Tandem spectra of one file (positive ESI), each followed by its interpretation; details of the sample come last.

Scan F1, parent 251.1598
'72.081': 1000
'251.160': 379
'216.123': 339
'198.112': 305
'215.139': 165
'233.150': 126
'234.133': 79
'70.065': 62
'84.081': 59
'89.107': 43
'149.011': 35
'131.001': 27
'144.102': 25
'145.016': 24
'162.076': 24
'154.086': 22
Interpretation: C10H23N2O5+; most likely C10H22N2O5 as [M+H]+. No structure assigned. Class: Organooxygen compounds. tR 14 s.
Annotated peaks: 251.160: C10H23N2O5+ (precursor); 234.133: C10H20NO5+ (loss of NH3); 233.150: C10H21N2O4+ (loss of H2O); 216.123: C10H18NO4+ (loss of H2O + NH3); 215.139: C10H19N2O3+ (loss of 2 H2O); 198.112: C10H16NO3+ (loss of 2 H2O + NH3); 89.107: C4H13N2+; 84.081: C5H10N+; 72.081: C4H10N+; 70.065: C4H8N+
Structure candidates for C10H22N2O5 [M+H]+, most likely first: NCCCCNCC(=O)C(O)C(O)C(O)CO (in silico) (0.05); NCCCCNC1C(O)OC(CO)C(O)C1O (in silico) (0.04); NCCCCNCC1(O)OC(CO)C(O)C1O (in silico) (0.04); NCCCCNC(C=O)C(O)C(O)C(O)CO (in silico) (0.03); none of these (0.84)

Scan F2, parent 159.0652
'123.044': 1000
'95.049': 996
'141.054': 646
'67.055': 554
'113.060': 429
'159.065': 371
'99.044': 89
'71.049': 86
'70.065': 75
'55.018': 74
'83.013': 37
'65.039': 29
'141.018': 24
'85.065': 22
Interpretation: The ion is C7H11O4+. tR 22 s.
Annotated peaks: 159.065: C7H11O4+ (precursor); 141.054: C7H9O3+ (loss of H2O); 123.044: C7H7O2+ (loss of 2 H2O); 113.060: C6H9O2+ (loss of CH2O2); 99.044: C5H7O2+ (loss of C2H4O2); 95.049: C6H7O+ (loss of CH2O2 + H2O); 71.049: C4H7O+ (loss of C3H4O3); 67.055: C5H7+ (loss of C2H4O4); 55.018: C3H3O+

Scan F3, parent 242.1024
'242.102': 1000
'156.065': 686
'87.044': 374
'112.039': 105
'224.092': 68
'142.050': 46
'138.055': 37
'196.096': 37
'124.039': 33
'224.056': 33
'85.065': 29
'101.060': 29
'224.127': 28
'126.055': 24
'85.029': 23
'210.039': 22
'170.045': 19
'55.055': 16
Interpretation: The ion is C11H16NO5+. tR 25 s.
Annotated peaks: 242.102: C11H16NO5+ (precursor); 224.092: C11H14NO4+ (loss of H2O); 196.096: C10H14NO3+ (loss of CH2O2); 156.065: C7H10NO3+ (loss of C4H6O2); 142.050: C6H8NO3+; 138.055: C7H8NO2+; 124.039: C6H6NO2+; 112.039: C5H6NO2+; 101.060: C5H9O2+; 87.044: C4H7O2+; 85.065: C5H9O+

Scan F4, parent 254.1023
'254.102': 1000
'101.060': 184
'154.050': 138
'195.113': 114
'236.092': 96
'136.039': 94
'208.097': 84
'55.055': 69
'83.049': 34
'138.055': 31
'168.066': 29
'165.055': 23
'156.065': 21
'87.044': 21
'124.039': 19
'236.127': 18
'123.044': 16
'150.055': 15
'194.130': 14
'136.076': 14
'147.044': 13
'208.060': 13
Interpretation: C12H16NO5+; most likely C12H15NO5 as [M+H]+. No structure assigned. tR 26 s.
Annotated peaks: 254.102: C12H16NO5+ (precursor); 236.092: C12H14NO4+ (loss of H2O); 208.097: C11H14NO3+ (loss of CH2O2); 208.060: C10H10NO4+ (loss of C2H6O); 168.066: C8H10NO3+ (loss of C4H6O2); 165.055: C9H9O3+ (loss of C3H7NO2); 156.065: C7H10NO3+ (loss of C5H6O2); 154.050: C7H8NO3+; 150.055: C8H8NO2+; 147.044: C9H7O2+; 138.055: C7H8NO2+; 136.076: C8H10NO+; 136.039: C7H6NO2+; 124.039: C6H6NO2+; 123.044: C7H7O2+; 101.060: C5H9O2+; 87.044: C4H7O2+; 83.049: C5H7O+; 55.055: C4H7+

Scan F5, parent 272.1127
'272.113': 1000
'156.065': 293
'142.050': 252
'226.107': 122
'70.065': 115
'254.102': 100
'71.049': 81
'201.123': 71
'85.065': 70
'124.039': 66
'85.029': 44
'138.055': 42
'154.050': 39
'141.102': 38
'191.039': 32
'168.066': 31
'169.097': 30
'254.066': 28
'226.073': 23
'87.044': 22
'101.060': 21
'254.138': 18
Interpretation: The ion is C12H18NO6+. tR 26 s.
Annotated peaks: 272.113: C12H18NO6+ (precursor); 254.102: C12H16NO5+ (loss of H2O); 226.107: C11H16NO4+ (loss of CH2O2); 168.066: C8H10NO3+; 156.065: C7H10NO3+; 154.050: C7H8NO3+; 142.050: C6H8NO3+; 138.055: C7H8NO2+; 124.039: C6H6NO2+; 101.060: C5H9O2+; 87.044: C4H7O2+; 85.065: C5H9O+; 85.029: C4H5O2+; 71.049: C4H7O+; 70.065: C4H8N+

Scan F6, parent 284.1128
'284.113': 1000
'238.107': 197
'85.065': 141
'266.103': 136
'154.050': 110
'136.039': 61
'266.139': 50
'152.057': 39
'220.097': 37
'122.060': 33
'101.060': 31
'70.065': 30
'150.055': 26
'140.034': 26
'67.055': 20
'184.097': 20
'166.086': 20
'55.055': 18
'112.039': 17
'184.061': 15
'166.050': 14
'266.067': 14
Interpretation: The ion is C13H18NO6+. tR 27 s.
Annotated peaks: 284.113: C13H18NO6+ (precursor); 266.103: C13H16NO5+ (loss of H2O); 238.107: C12H16NO4+ (loss of CH2O2); 220.097: C12H14NO3+ (loss of CH2O2 + H2O); 184.097: C9H14NO3+; 184.061: C8H10NO4+; 166.086: C9H12NO2+; 166.050: C8H8NO3+; 154.050: C7H8NO3+; 150.055: C8H8NO2+; 140.034: C6H6NO3+; 136.039: C7H6NO2+; 122.060: C7H8NO+; 112.039: C5H6NO2+; 101.060: C5H9O2+; 85.065: C5H9O+; 70.065: C4H8N+; 67.055: C5H7+; 55.055: C4H7+

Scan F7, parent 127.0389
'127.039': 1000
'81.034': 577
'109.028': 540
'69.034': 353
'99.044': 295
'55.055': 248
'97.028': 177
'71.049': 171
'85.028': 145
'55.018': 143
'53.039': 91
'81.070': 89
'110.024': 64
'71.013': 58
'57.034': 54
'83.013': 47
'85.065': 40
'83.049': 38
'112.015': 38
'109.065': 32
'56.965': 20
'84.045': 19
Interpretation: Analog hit: Monomethyl glutaric acid | COC(=O)CCCC(=O)O | [M+H-H2O]+ | delta -2.0157 | -H2. Ion formula C6H7O3+. The formula is firmer than the structure. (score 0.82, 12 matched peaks). tR 28 s.
Annotated peaks: 127.039: C6H7O3+ (precursor); 109.028: C6H5O2+ (loss of H2O); 99.044: C5H7O2+ (loss of CO); 97.028: C5H5O2+ (loss of CH2O); 85.028: C4H5O2+ (loss of C2H2O); 83.049: C5H7O+ (loss of CO2); 83.013: C4H3O2+ (loss of C2H4O); 81.034: C5H5O+ (loss of CH2O2); 71.049: C4H7O+ (loss of C2O2); 71.013: C3H3O2+ (loss of C3H4O); 69.034: C4H5O+ (loss of C2H2O2); 57.034: C3H5O+ (loss of C3H2O2); 55.055: C4H7+ (loss of C2O3); 55.018: C3H3O+ (loss of C3H4O2); 53.039: C4H5+ (loss of C2H2O3)

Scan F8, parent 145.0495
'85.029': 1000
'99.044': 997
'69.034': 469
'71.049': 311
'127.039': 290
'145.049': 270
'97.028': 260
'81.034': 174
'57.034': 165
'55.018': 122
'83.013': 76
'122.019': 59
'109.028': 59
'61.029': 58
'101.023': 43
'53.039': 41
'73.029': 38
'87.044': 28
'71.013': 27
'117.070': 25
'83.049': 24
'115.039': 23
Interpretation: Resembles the [M+H-H2O]+ spectrum of Monomethyl glutaric acid (COC(=O)CCCC(=O)O, m/z 129.0546); the precursor differs by +O. That gives C6H9O4+. Reads as an extra oxygen (hydroxylated or oxidized form). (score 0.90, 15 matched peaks). tR 28 s.
Annotated peaks: 145.049: C6H9O4+ (precursor); 127.039: C6H7O3+ (loss of H2O); 115.039: C5H7O3+ (loss of CH2O); 101.023: C4H5O3+ (loss of C2H4O); 99.044: C5H7O2+ (loss of CH2O2); 97.028: C5H5O2+ (loss of CH4O2); 87.044: C4H7O2+ (loss of C2H2O2); 85.029: C4H5O2+ (loss of C2H4O2); 83.049: C5H7O+ (loss of CH2O3); 81.034: C5H5O+ (loss of CH2O2 + H2O); 73.029: C3H5O2+ (loss of C3H4O2); 71.049: C4H7O+ (loss of C2H2O3); 71.013: C3H3O2+ (loss of C3H6O2); 69.034: C4H5O+ (loss of C2H4O3); 61.029: C2H5O2+ (loss of C4H4O2); 57.034: C3H5O+ (loss of C3H4O3); 55.018: C3H3O+ (loss of C3H6O3); 53.039: C4H5+ (loss of C2H4O4)

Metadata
Source given for the study: environmental samples
MS platform: Q Exactive
Study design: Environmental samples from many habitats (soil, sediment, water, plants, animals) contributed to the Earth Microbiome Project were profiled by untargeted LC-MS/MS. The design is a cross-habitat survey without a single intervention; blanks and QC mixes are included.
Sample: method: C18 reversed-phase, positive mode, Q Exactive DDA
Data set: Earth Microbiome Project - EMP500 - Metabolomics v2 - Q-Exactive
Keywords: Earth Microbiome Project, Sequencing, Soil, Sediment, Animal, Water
